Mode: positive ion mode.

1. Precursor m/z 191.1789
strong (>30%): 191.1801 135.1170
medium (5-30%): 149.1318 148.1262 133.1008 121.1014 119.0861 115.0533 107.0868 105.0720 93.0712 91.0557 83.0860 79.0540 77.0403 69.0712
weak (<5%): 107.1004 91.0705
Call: The ion is C14H23+. Estimated probability 1.00. RT = 1.0 min.
Peaks:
- 79.0540 = C6H7+ loss of C8H16
- 83.0860 = C6H11+ loss of C8H12
- 93.0712 = C7H9+ loss of C7H14
- 107.0868 = C8H11+ loss of C6H12
- 119.0861 = C9H11+ loss of C5H12
- 121.1014 = C9H13+ loss of C5H10
- 133.1008 = C10H13+ loss of C4H10
- 135.1170 = C10H15+ loss of C4H8
- 149.1318 = C11H17+ loss of C3H6
- 191.1801 = precursor

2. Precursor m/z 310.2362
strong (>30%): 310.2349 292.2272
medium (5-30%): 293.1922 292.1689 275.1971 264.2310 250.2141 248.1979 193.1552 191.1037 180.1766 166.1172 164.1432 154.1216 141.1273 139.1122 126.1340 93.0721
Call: The ion is C16H33NNaO3+. This ion alone may not settle the call. Estimated probability 0.93. RT = 1.0 min.
Peaks:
- 139.1122 = C9H15O+ loss of C7H18NNaO2
- 141.1273 = C9H17O+ loss of C7H16NNaO2
- 154.1216 = C7H17NNaO+ loss of C9H16O2
- 164.1432 = C11H18N+ loss of C5H15NaO3
- 248.1979 = C14H27NNaO+ loss of C2H6O2
- 250.2141 = C14H29NNaO+ loss of C2H4O2
- 264.2310 = C15H31NNaO+ loss of CH2O2
- 292.2272 = C16H31NNaO2+ loss of H2O
- 310.2349 = precursor

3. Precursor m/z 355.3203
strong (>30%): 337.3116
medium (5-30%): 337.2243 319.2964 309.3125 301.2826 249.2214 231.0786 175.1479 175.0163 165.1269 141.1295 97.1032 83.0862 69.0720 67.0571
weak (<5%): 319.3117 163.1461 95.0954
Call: The ion is C22H43O3+. Estimated probability 0.99. RT = 1.4 min.
Peaks:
- 83.0862 = C6H11+
- 165.1269 = C11H17O+ loss of C11H26O2
- 175.1479 = C13H19+ loss of C9H24O3
- 337.3116 = C22H41O2+ loss of H2O

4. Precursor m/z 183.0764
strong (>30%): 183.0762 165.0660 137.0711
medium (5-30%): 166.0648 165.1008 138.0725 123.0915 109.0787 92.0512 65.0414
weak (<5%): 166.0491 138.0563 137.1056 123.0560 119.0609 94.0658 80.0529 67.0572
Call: C8H11N2O3+; most likely C8H10N2O3 as [M+H]+. No structure assigned. Estimated probability 0.94. RT = 0.4 min.
Peaks:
- 94.0658 = C6H8N+ loss of C2H3NO3
- 123.0560 = C6H7N2O+ loss of C2H4O2
- 137.0711 = C7H9N2O+ loss of CH2O2
- 138.0563 = C7H8NO2+ loss of CH3NO
- 165.0660 = C8H9N2O2+ loss of H2O
- 183.0762 = precursor

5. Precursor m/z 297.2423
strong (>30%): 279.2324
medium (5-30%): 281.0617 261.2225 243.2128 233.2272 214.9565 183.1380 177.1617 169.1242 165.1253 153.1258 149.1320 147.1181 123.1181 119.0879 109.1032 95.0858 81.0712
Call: Tentative: FA 18:2;O (C18H32O3, [M+H]+). RT = 1.0 min.
Peaks:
- 81.0712 = C6H9+
- 95.0858 = C7H11+
- 123.1181 = C9H15+ loss of C9H18O3
- 147.1181 = C11H15+ loss of C7H18O3
- 149.1320 = C11H17+ loss of C7H16O3
- 233.2272 = C17H29+ loss of CH2O2 + H2O
- 243.2128 = C18H27+ loss of 3 H2O
- 261.2225 = C18H29O+ loss of 2 H2O
- 279.2324 = C18H31O2+ loss of H2O

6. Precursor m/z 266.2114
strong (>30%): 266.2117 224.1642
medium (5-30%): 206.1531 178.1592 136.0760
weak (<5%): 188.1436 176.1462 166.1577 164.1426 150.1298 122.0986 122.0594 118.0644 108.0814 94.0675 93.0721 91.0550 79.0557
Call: The ion is C16H28NO2+. Estimated probability 0.94. RT = 0.9 min.
Peaks:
- 91.0550 = C7H7+ loss of C9H21NO2
- 108.0814 = C7H10N+ loss of C9H18O2
- 118.0644 = C8H8N+ loss of C8H20O2
- 122.0594 = C7H8NO+ loss of C9H20O
- 136.0760 = C8H10NO+ loss of C8H18O
- 178.1592 = C12H20N+ loss of C4H8O2
- 188.1436 = C13H18N+ loss of C3H10O2
- 206.1531 = C13H20NO+ loss of C3H8O
- 224.1642 = C13H22NO2+ loss of C3H6
- 266.2117 = precursor

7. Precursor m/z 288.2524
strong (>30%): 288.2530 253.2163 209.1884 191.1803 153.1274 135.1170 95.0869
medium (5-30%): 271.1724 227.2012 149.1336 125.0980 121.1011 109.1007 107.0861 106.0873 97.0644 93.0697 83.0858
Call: The ion is C16H34NO3+. Estimated probability 0.95. RT = 1.0 min.
Peaks:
- 83.0858 = C6H11+
- 93.0697 = C7H9+ loss of C9H25NO3
- 95.0869 = C7H11+ loss of C9H23NO3
- 97.0644 = C6H9O+ loss of C10H25NO2
- 107.0861 = C8H11+ loss of C8H23NO3
- 109.1007 = C8H13+ loss of C8H21NO3
- 121.1011 = C9H13+ loss of C7H21NO3
- 135.1170 = C10H15+ loss of C6H19NO3
- 149.1336 = C11H17+ loss of C5H17NO3
- 153.1274 = C10H17O+ loss of C6H17NO2
- 191.1803 = C14H23+ loss of C2H11NO3
- 227.2012 = C14H27O2+ loss of C2H7NO
- 253.2163 = C16H29O2+ loss of H2O + NH3
- 288.2530 = precursor

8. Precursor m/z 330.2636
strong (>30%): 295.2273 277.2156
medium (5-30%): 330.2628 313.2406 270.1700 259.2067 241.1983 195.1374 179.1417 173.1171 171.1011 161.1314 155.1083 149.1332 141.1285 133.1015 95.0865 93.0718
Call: The ion is C18H36NO4+. Estimated probability 1.00. RT = 0.6 min.
Peaks:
- 95.0865 = C7H11+
- 133.1015 = C10H13+ loss of C8H23NO4
- 141.1285 = C9H17O+ loss of C9H19NO3
- 149.1332 = C11H17+ loss of C7H19NO4
- 171.1011 = C9H15O3+ loss of C9H21NO
- 173.1171 = C9H17O3+ loss of C9H19NO
- 259.2067 = C18H27O+ loss of H9NO3
- 277.2156 = C18H29O2+ loss of 2 H2O + NH3
- 295.2273 = C18H31O3+ loss of H2O + NH3
- 330.2628 = precursor

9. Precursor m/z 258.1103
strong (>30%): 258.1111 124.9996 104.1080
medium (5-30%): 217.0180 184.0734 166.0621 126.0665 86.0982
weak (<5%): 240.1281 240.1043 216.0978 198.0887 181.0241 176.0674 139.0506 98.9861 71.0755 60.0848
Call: Glycero-3-phosphocholine, C8H20NO6P, [M+H]+, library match (level 2). SMILES C[N+](C)(C)CCOP(=O)([O-])OCC(O)CO. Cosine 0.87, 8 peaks. RT = 0.5 min.
Peaks:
- 104.1080 = C5H14NO+ loss of C3H7O5P
- 124.9996 = C2H6O4P+ loss of C6H15NO2
- 166.0621 = C5H13NO3P+ loss of C3H8O3
- 184.0734 = C5H15NO4P+ loss of C3H6O2
- 258.1111 = precursor

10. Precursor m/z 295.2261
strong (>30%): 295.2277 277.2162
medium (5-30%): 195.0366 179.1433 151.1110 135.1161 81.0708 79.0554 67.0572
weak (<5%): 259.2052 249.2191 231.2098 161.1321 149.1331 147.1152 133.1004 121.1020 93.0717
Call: C18H31O3+; most likely C18H30O3 as [M+H]+. No structure assigned. Estimated probability 0.86. RT = 0.9 min.
Peaks:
- 79.0554 = C6H7+
- 81.0708 = C6H9+
- 149.1331 = C11H17+ loss of C7H14O3
- 179.1433 = C12H19O+ loss of C6H12O2
- 231.2098 = C17H27+ loss of CH2O2 + H2O
- 259.2052 = C18H27O+ loss of 2 H2O
- 277.2162 = C18H29O2+ loss of H2O
- 295.2277 = precursor

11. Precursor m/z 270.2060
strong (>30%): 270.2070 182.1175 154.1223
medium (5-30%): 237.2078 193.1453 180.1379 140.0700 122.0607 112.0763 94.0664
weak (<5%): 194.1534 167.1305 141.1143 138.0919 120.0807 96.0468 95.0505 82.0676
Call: Ion formula probably C15H28NO3+. Estimated probability 0.69. RT = 0.9 min.
Peaks:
- 94.0664 = C6H8N+ loss of C9H20O3
- 112.0763 = C6H10NO+ loss of C9H18O2
- 120.0807 = C8H10N+ loss of C7H18O3
- 122.0607 = C7H8NO+ loss of C8H20O2
- 138.0919 = C8H12NO+ loss of C7H16O2
- 140.0700 = C7H10NO2+ loss of C8H18O
- 154.1223 = C9H16NO+ loss of C6H12O2
- 180.1379 = C11H18NO+ loss of C4H10O2
- 182.1175 = C10H16NO2+ loss of C5H12O
- 194.1534 = C12H20NO+ loss of C3H8O2
- 270.2070 = precursor

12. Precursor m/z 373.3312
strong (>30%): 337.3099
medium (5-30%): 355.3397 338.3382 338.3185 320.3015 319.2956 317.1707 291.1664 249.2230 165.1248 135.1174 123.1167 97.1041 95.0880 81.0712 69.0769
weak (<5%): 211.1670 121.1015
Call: C22H45O4+; most likely C22H44O4 as [M+H]+. No structure assigned. Estimated probability 0.95. RT = 1.4 min.
Peaks:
- 121.1015 = C9H13+
- 123.1167 = C9H15+
- 135.1174 = C10H15+
- 337.3099 = C22H41O2+ loss of 2 H2O
Chance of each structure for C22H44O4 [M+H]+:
- 11,14-dihydroxydocosanoic acid, CCCCCCCCC(O)CCC(O)CCCCCCCCCC(=O)O (27%)
- 10,13-dihydroxydocosanoic acid, CCCCCCCCCC(O)CCC(O)CCCCCCCCC(=O)O (15%)
- 12,15-dihydroxydocosanoic acid, CCCCCCCC(O)CCC(O)CCCCCCCCCCC(=O)O (9%)
- 13,14-dihydroxy-docosanoic acid, CCCCCCCCC(O)C(O)CCCCCCCCCCCC(=O)O (5%)
- not listed (44%)

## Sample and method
Organism listed for the study: Homo sapiens/Rattus norvegicus
Study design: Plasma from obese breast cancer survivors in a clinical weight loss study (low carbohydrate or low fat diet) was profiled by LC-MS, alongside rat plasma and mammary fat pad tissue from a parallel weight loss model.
Sample metadata: method: QTOF positive mode
Dataset: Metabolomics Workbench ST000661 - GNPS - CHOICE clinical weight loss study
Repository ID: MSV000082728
